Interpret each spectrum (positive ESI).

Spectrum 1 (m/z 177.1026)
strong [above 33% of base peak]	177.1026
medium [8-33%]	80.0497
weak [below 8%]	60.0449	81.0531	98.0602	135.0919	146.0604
[M+H]+ of C10H12N2O: cotinine, CN1C(=O)CCC1c1cccnc1. Likely class: Pyridines and derivatives. Elutes at 20 s.
Chance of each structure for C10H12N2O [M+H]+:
- cotinine, CN1C(=O)CCC1c1cccnc1 (95%)
- not listed (5%)
Assigned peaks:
- 177.1026 = C10H13N2O+ precursor
- 146.0604 = C9H8NO+ loss of CH5N
- 135.0919 = C8H11N2+ loss of C2H2O
- 98.0602 = C5H8NO+ (*C1CCC(=O)N1C)
- 80.0497 = C5H6N+ (*c1cccnc1)
- 60.0449 = C2H6NO+ loss of C8H7N

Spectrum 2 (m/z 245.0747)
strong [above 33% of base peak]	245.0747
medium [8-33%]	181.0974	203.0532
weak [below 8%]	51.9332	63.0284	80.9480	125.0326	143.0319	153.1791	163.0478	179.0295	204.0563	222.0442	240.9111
Not annotated. Elutes at 31 s.

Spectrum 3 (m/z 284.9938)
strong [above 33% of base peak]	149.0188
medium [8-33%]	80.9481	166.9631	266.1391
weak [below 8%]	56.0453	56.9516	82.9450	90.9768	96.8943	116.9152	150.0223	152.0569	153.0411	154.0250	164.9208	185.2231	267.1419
No annotation. Elutes at 26 s.

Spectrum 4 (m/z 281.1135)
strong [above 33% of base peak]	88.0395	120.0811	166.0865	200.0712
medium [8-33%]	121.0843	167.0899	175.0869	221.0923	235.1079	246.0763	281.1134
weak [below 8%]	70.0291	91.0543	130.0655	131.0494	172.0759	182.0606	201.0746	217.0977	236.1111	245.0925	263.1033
[M+H]+ of Asp-Phe (C13H16N2O5); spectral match. C(c1ccccc1)C(NC(=O)C(N)CC(=O)O)C(=O)O No standard was run, so an isomer is possible. Elutes at 68 s.
Assigned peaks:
- 281.1134 = C13H17N2O5+ precursor
- 263.1033 = C13H15N2O4+ loss of H2O
- 246.0763 = C13H12NO4+ loss of H2O + NH3
- 245.0925 = C13H13N2O3+ loss of 2 H2O
- 235.1079 = C12H15N2O3+ loss of CH2O2
- 221.0923 = C11H13N2O3+ (*C(N)C(=O)NC(Cc1ccccc1)C(=O)O)
- 217.0977 = C12H13N2O2+ loss of CH2O2 + H2O
- 200.0712 = C12H10NO2+ loss of CH7NO3
- 182.0606 = C12H8NO+ loss of CH9NO4
- 175.0869 = C10H11N2O+ loss of C3H6O4
- 172.0759 = C11H10NO+ loss of C2H7NO4
- 166.0865 = C9H12NO2+ (*NC(Cc1ccccc1)C(=O)O)
- 131.0494 = C9H7O+ loss of C4H10N2O4
- 130.0655 = C9H8N+ loss of C4H9NO5
- 120.0811 = C8H10N+ phenylalanine immonium
- 91.0543 = C7H7+ benzyl/tropylium
- 88.0395 = C3H6NO2+ loss of C10H11NO3
- 70.0291 = C3H4NO+

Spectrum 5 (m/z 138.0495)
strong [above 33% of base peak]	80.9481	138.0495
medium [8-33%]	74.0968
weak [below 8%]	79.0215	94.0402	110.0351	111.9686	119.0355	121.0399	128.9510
Not annotated. Elutes at 22 s.

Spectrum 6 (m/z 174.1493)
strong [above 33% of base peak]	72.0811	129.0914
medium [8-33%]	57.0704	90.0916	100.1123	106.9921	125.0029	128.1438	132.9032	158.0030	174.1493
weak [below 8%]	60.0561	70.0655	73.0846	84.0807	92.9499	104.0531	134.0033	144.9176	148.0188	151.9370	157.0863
Ion C9H20NO2+, likely [M+H]+ of C9H19NO2; structure open. Elutes at 73 s.
Chance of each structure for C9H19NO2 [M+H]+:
- 2-(dimethylamino)ethyl 3-methylbutanoate, CC(C)CC(=O)OCCN(C)C (9%)
- 2-(dimethylamino)ethyl 2-methylbutanoate, CCC(C)C(=O)OCCN(C)C (5%)
- 2-(ethylamino)ethyl 3-methylbutanoate, CCNCCOC(=O)CC(C)C (4%)
- 1-(dimethylamino)ethyl pentanoate, CCCCC(=O)OC(C)N(C)C (4%)
- not listed (78%)
Assigned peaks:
- 174.1493 = C9H20NO2+ precursor
- 129.0914 = C7H13O2+ loss of C2H7N
- 128.1438 = C8H18N+ loss of CH2O2
- 100.1123 = C6H14N+ loss of C3H6O2
- 90.0916 = C4H12NO+ loss of C5H8O
- 84.0807 = C5H10N+ loss of C4H10O2
- 72.0811 = C4H10N+ loss of C5H10O2
- 70.0655 = C4H8N+ loss of C5H12O2
- 57.0704 = C4H9+ loss of C5H11NO2

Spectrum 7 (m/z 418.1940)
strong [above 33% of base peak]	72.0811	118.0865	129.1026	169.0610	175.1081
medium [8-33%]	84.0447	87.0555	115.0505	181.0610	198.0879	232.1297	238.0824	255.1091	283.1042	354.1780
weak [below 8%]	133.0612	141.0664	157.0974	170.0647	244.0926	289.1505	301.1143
Ion C16H28N5O8+, likely [M+H]+ of C16H27N5O8; structure open. Likely class: Polypeptides. Elutes at 26 s.
Chance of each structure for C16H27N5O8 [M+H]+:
- CC(C)C(NC(=O)CNC(=O)CNC(=O)CNC(=O)C(N)CCC(=O)O)C(=O)O (in silico) (21%)
- not listed (79%)
Assigned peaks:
- 354.1780 = C15H24N5O5+ loss of CH2O2 + H2O
- 301.1143 = C11H17N4O6+ loss of C5H11NO2
- 289.1505 = C11H21N4O5+ loss of C5H7NO3
- 283.1042 = C11H15N4O5+ loss of C5H13NO3
- 255.1091 = C10H15N4O4+ loss of C6H13NO4
- 244.0926 = C9H14N3O5+ loss of C7H14N2O3
- 238.0824 = C10H12N3O4+ loss of C6H16N2O4
- 232.1297 = C9H18N3O4+ loss of C7H10N2O4
- 198.0879 = C8H12N3O3+
- 181.0610 = C8H9N2O3+
- 175.1081 = C7H15N2O3+
- 169.0610 = C7H9N2O3+
- 157.0974 = C7H13N2O2+
- 141.0664 = C6H9N2O2+
- 133.0612 = C4H9N2O3+
- 129.1026 = C6H13N2O+
- 118.0865 = C5H12NO2+
- 115.0505 = C4H7N2O2+
- 87.0555 = C3H7N2O+
- 84.0447 = C4H6NO+
- 72.0811 = C4H10N+

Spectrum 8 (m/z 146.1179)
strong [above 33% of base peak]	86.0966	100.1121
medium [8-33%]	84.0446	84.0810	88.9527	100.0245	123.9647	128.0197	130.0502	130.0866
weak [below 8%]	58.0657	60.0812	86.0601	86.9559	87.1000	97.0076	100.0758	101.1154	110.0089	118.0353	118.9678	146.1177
The ion is C7H16NO2+. Elutes at 51 s.
Assigned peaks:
- 146.1177 = C7H16NO2+ precursor
- 130.0866 = C6H12NO2+ loss of CH4
- 100.1121 = C6H14N+ loss of CH2O2
- 100.0758 = C5H10NO+ loss of C2H6O
- 86.0966 = C5H12N+ loss of C2H4O2
- 86.0601 = C4H8NO+ loss of C3H8O
- 84.0810 = C5H10N+ loss of C2H6O2
- 84.0446 = C4H6NO+ loss of C3H10O
- 58.0657 = C3H8N+ loss of C4H8O2

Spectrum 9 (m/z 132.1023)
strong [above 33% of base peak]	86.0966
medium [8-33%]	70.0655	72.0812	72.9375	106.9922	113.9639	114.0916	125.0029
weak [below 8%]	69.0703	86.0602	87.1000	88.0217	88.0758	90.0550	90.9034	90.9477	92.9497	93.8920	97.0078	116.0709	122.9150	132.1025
Ion C6H14NO2+, likely [M+H]+ of C6H13NO2; structure open. Elutes at 53 s.
Chance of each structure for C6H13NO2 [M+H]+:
- Leucine, CC(C)CC(N)C(=O)O (28%)
- Isoleucine, CCC(C)C(N)C(=O)O (12%)
- Norleucine, CCCCC(N)C(=O)O (5%)
- not listed (55%)
Assigned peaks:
- 132.1025 = C6H14NO2+ precursor
- 116.0709 = C5H10NO2+ loss of CH4
- 114.0916 = C6H12NO+ loss of H2O
- 90.0550 = C3H8NO2+ loss of C3H6
- 88.0758 = C4H10NO+ loss of C2H4O
- 86.0966 = C5H12N+ loss of CH2O2
- 86.0602 = C4H8NO+ loss of C2H6O
- 72.0812 = C4H10N+ loss of C2H4O2
- 70.0655 = C4H8N+ loss of C2H6O2
- 69.0703 = C5H9+ loss of CH5NO2

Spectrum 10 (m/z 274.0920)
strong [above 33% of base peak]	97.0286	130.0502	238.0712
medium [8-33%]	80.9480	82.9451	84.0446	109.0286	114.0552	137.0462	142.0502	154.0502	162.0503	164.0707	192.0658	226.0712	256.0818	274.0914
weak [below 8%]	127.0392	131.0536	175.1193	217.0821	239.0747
The ion is C11H16NO7+. Elutes at 20 s.
Chance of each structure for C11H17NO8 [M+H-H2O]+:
- N-Fructosyl pyroglutamate, O=C(O)C1CCC(=O)N1CC1(O)OC(CO)C(O)C1O (12%)
- O=C(O)C1CCC(=O)N1CC1(O)OCC(O)C(O)C1O (7%)
- O=C(CN1C(=O)CCC1C(=O)O)C(O)C(O)C(O)CO (4%)
- not listed (77%)
Assigned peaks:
- 274.0914 = C11H16NO7+ precursor
- 256.0818 = C11H14NO6+ loss of H2O
- 238.0712 = C11H12NO5+ loss of 2 H2O
- 226.0712 = C10H12NO5+ loss of CH4O2
- 192.0658 = C10H10NO3+ loss of CH6O4
- 164.0707 = C9H10NO2+ loss of C2H6O5
- 154.0502 = C7H8NO3+ loss of C4H8O4
- 142.0502 = C6H8NO3+ loss of C5H8O4
- 130.0502 = C5H8NO3+ loss of C6H8O4
- 127.0392 = C6H7O3+ loss of C5H9NO4
- 114.0552 = C5H8NO2+ loss of C6H8O5
- 109.0286 = C6H5O2+ loss of C5H11NO5
- 97.0286 = C5H5O2+ loss of C6H11NO5
- 84.0446 = C4H6NO+ loss of C7H10O6

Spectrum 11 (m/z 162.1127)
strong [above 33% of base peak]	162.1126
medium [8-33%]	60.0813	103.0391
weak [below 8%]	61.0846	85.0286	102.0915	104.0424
The ion is C7H16NO3+. Elutes at 16 s.
Assigned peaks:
- 162.1126 = C7H16NO3+ precursor
- 103.0391 = C4H7O3+ loss of C3H9N
- 102.0915 = C5H12NO+ loss of C2H4O2
- 85.0286 = C4H5O2+ loss of C3H11NO
- 60.0813 = C3H10N+ loss of C4H6O3

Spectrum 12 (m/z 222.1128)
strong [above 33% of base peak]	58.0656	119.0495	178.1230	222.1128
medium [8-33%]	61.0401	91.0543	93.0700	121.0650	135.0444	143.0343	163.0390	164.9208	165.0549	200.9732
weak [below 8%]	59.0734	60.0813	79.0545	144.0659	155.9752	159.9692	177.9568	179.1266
The ion is C12H16NO3+. Elutes at 30 s.
Assigned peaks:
- 222.1128 = C12H16NO3+ precursor
- 178.1230 = C11H16NO+ loss of CO2
- 165.0549 = C9H9O3+ loss of C3H7N
- 163.0390 = C9H7O3+ loss of C3H9N
- 144.0659 = C6H10NO3+ loss of C6H6
- 135.0444 = C8H7O2+ loss of C4H9NO
- 121.0650 = C8H9O+ loss of C4H7NO2
- 119.0495 = C8H7O+ loss of C4H9NO2
- 93.0700 = C7H9+ loss of C5H7NO3
- 91.0543 = C7H7+ loss of C5H9NO3
- 79.0545 = C6H7+ loss of C6H9NO3
- 60.0813 = C3H10N+ loss of C9H6O3
- 58.0656 = C3H8N+ loss of C9H8O3

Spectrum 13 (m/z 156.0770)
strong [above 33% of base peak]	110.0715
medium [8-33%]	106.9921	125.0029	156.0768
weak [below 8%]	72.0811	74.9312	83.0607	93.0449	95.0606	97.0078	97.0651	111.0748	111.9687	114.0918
[M+H]+ of C6H9N3O2: histidine, NC(Cc1c[nH]cn1)C(=O)O. Elutes at 29 s.
Chance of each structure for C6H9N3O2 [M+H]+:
- histidine, NC(Cc1c[nH]cn1)C(=O)O (94%)
- not listed (6%)
Assigned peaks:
- 156.0768 = C6H10N3O2+ precursor
- 110.0715 = C5H8N3+ histidine immonium
- 95.0606 = C5H7N2+ loss of CH3NO2

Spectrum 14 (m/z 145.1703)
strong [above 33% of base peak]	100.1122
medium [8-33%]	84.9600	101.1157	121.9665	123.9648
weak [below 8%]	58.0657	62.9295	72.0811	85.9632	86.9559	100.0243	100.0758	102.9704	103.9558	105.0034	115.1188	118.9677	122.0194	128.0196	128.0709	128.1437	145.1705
Ion C8H21N2+, likely [M+H]+ of C8H20N2; structure open. Elutes at 5 s.
Chance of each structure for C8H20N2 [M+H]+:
- N,N'-diethylbutane-1,4-diamine, CCNCCCCNCC (32%)
- not listed (68%)
Assigned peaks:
- 145.1705 = C8H21N2+ precursor
- 100.1122 = C6H14N+ loss of C2H7N
- 72.0811 = C4H10N+ loss of C4H11N
- 58.0657 = C3H8N+ loss of C5H13N

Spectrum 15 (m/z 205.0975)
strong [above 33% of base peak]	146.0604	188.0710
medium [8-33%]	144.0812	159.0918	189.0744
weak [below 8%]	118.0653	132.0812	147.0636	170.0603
Putatively Tryptophan (C11H12N2O2, [M+H]+): NC(Cc1c[nH]c2ccccc12)C(=O)O Could also be O=C(O)CNCc1c[nH]c2ccccc12. Elutes at 64 s.
Assigned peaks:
- 188.0710 = C11H10NO2+ loss of NH3
- 170.0603 = C11H8NO+ loss of H2O + NH3
- 159.0918 = C10H11N2+ loss of CH2O2
- 146.0604 = C9H8NO+ loss of C2H5NO
- 144.0812 = C10H10N+ loss of CH3NO2
- 132.0812 = C9H10N+ loss of C2H3NO2
- 118.0653 = C8H8N+ loss of C3H5NO2

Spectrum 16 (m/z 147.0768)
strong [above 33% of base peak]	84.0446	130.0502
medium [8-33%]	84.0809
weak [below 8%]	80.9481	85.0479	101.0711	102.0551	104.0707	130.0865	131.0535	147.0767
[M+H]+, C5H10N2O3, N=C(O)CCC(N)C(=O)O, Glutamine [level 2]. Elutes at 15 s.
Assigned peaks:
- 147.0767 = C5H11N2O3+ precursor
- 130.0502 = C5H8NO3+ loss of NH3
- 102.0551 = C4H8NO2+ loss of CH3NO
- 101.0711 = C4H9N2O+ loss of CH2O2
- 84.0446 = C4H6NO+ loss of CH5NO2

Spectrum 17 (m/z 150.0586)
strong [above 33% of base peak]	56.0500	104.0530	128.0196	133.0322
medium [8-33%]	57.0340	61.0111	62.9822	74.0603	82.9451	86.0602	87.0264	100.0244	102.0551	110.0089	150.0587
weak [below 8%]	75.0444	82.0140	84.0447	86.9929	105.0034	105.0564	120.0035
Level 3: C5H11NO2S | [M+H]+ | Methionine or isomer | CSCCC(N)C(=O)O. Elutes at 21 s.
Assigned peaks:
- 150.0587 = C5H12NO2S+ precursor
- 133.0322 = C5H9O2S+ loss of NH3
- 104.0530 = C4H10NS+ loss of CH2O2
- 102.0551 = C4H8NO2+ loss of CH4S
- 87.0264 = C4H7S+ loss of CH5NO2
- 84.0447 = C4H6NO+ loss of CH6OS
- 74.0603 = C3H8NO+ loss of C2H4OS
- 61.0111 = C2H5S+ loss of C3H7NO2
- 56.0500 = C3H6N+ loss of C2H6O2S

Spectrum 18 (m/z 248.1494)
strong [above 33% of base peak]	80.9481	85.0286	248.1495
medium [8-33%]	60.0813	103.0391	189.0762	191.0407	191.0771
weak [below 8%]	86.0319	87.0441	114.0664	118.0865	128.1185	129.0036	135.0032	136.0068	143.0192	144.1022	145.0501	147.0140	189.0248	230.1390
Lipid: CAR 4:0;O (C11H21NO5, [M+H]+). Elutes at 21 s.
Assigned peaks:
- 248.1495 = C11H22NO5+ precursor
- 230.1390 = C11H20NO4+ loss of H2O
- 189.0762 = C8H13O5+ loss of C3H9N
- 145.0501 = C6H9O4+ loss of C5H13NO
- 103.0391 = C4H7O3+ loss of C7H15NO2
- 85.0286 = C4H5O2+ loss of C7H17NO3
- 60.0813 = C3H10N+ loss of C8H12O5

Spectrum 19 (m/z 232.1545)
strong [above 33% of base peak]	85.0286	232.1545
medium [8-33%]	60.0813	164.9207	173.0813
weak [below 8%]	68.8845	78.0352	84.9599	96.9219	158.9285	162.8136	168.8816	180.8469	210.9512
CAR 4:0, C11H21NO4, [M+H]+; acylcarnitine by its class-specific fragments. Elutes at 48 s.
Assigned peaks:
- 232.1545 = C11H22NO4+ precursor
- 173.0813 = C8H13O4+ loss of C3H9N
- 85.0286 = C4H5O2+ loss of C7H17NO2
- 60.0813 = C3H10N+ loss of C8H12O4

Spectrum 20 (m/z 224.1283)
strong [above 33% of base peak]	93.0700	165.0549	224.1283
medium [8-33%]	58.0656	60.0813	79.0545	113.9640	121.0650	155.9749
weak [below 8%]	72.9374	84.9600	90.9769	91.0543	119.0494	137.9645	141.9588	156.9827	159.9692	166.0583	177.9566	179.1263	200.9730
The ion is C12H18NO3+. Elutes at 71 s.
Assigned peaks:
- 224.1283 = C12H18NO3+ precursor
- 165.0549 = C9H9O3+ loss of C3H9N
- 121.0650 = C8H9O+ loss of C4H9NO2
- 119.0494 = C8H7O+ loss of C4H11NO2
- 93.0700 = C7H9+ loss of C5H9NO3
- 91.0543 = C7H7+ loss of C5H11NO3
- 79.0545 = C6H7+ loss of C6H11NO3
- 60.0813 = C3H10N+ loss of C9H8O3
- 58.0656 = C3H8N+ loss of C9H10O3

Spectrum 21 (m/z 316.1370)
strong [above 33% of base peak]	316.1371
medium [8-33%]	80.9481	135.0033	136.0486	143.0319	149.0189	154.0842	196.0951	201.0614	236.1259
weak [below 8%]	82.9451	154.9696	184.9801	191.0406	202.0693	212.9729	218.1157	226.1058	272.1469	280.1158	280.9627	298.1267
Ion C12H23NNaO7+, likely [M+Na]+ of C12H23NO7; structure open. Elutes at 22 s.
Chance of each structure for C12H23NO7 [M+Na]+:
- CC(C)CC(NC(C=O)C(O)C(O)C(O)CO)C(=O)O (5%)
- CCC(C)C(NC(C=O)C(O)C(O)C(O)CO)C(=O)O (in silico) (5%)
- not listed (90%)
Assigned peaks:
- 316.1371 = C12H23NNaO7+ precursor
- 298.1267 = C12H21NNaO6+ loss of H2O
- 272.1469 = C11H23NNaO5+ loss of CO2
- 236.1259 = C11H19NNaO3+ loss of CH4O4
- 226.1058 = C9H17NNaO4+ loss of C3H6O3
- 202.0693 = C6H13NNaO5+ loss of C6H10O2
- 196.0951 = C8H15NNaO3+ loss of C4H8O4
- 154.0842 = C6H13NNaO2+ loss of C6H10O5
- 143.0319 = C4H8NaO4+ loss of C8H15NO3

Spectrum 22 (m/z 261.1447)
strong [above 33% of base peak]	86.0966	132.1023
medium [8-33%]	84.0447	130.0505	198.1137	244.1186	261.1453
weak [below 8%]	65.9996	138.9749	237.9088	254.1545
gamma-Glutamylleucine, C11H20N2O5, [M+H]+, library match (level 2). SMILES CC(C)CC(NC(=O)CCC(N)C(=O)O)C(=O)O Isomers are not excluded. Elutes at 71 s.
Assigned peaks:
- 261.1453 = C11H21N2O5+ precursor
- 244.1186 = C11H18NO5+ loss of NH3
- 198.1137 = C10H16NO3+ loss of CH5NO2
- 132.1023 = C6H14NO2+ loss of C5H7NO3
- 130.0505 = C5H8NO3+ loss of C6H13NO2
- 86.0966 = C5H12N+ loss of C6H9NO5
- 84.0447 = C4H6NO+ loss of C7H15NO4

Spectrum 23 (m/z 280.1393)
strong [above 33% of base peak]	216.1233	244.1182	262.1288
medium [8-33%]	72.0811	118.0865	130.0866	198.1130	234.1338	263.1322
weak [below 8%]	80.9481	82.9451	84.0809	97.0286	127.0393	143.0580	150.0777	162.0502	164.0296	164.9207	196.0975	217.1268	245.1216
Ion C11H22NO7+, likely [M+H]+ of C11H21NO7; structure open. Elutes at 17 s.
Chance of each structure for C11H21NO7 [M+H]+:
- N-(1-Deoxy-1-fructosyl)valine, CC(C)C(NCC1(O)OC(CO)C(O)C1O)C(=O)O (16%)
- CC(C)C(NCC(=O)C(O)C(O)C(O)CO)C(=O)O (8%)
- N-(1-deoxy-fructopyranos-1-yl)-valine betaine, CC(C)C(NCC1(O)OCC(O)C(O)C1O)C(=O)O (7%)
- not listed (69%)
Assigned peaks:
- 262.1288 = C11H20NO6+ loss of H2O
- 244.1182 = C11H18NO5+ loss of 2 H2O
- 234.1338 = C10H20NO5+ loss of CH2O2
- 216.1233 = C10H18NO4+ loss of CH2O2 + H2O
- 198.1130 = C10H16NO3+ loss of CH6O4
- 196.0975 = C10H14NO3+ loss of CH8O4
- 130.0866 = C6H12NO2+ loss of C5H10O5
- 127.0393 = C6H7O3+ loss of C5H15NO4
- 118.0865 = C5H12NO2+ loss of C6H10O5
- 97.0286 = C5H5O2+ loss of C6H17NO5
- 84.0809 = C5H10N+ loss of C6H12O7
- 72.0811 = C4H10N+

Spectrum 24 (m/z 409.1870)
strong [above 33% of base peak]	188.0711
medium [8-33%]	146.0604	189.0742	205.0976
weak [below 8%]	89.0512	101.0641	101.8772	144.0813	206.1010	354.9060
The ion is C22H25N4O4+. Likely class: Indoles and derivatives. Elutes at 66 s.
Chance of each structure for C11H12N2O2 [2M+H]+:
- Tryptophan, NC(Cc1c[nH]c2ccccc12)C(=O)O (30%)
- not listed (70%)
Assigned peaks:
- 205.0976 = C11H13N2O2+
- 188.0711 = C11H10NO2+
- 146.0604 = C9H8NO+

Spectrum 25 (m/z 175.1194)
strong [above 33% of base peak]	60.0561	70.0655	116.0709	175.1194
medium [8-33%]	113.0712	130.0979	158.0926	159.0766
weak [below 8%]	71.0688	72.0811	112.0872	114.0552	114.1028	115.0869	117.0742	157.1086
[M+H]+ of Arginine (C6H14N4O2); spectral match. N=C(N)NCCCC(N)C(=O)O Stereochemistry is not determined. Elutes at 14 s.
Assigned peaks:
- 175.1194 = C6H15N4O2+ precursor
- 158.0926 = C6H12N3O2+ loss of NH3
- 157.1086 = C6H13N4O+ loss of H2O
- 130.0979 = C5H12N3O+ loss of CH3NO
- 116.0709 = C5H10NO2+ (*CCCC(N)C(=O)O)
- 115.0869 = C5H11N2O+ loss of CH4N2O
- 114.1028 = C5H12N3+ loss of CH3NO2
- 113.0712 = C5H9N2O+ loss of CH6N2O
- 112.0872 = C5H10N3+ loss of CH5NO2
- 72.0811 = C4H10N+ loss of C2H5N3O2
- 70.0655 = C4H8N+ loss of C2H7N3O2

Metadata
Sample origin: Homo sapiens
Mass spectrometer: Q Exactive
Material: serum
Project: U19 T1000 Serum Untargeted Metabolomics
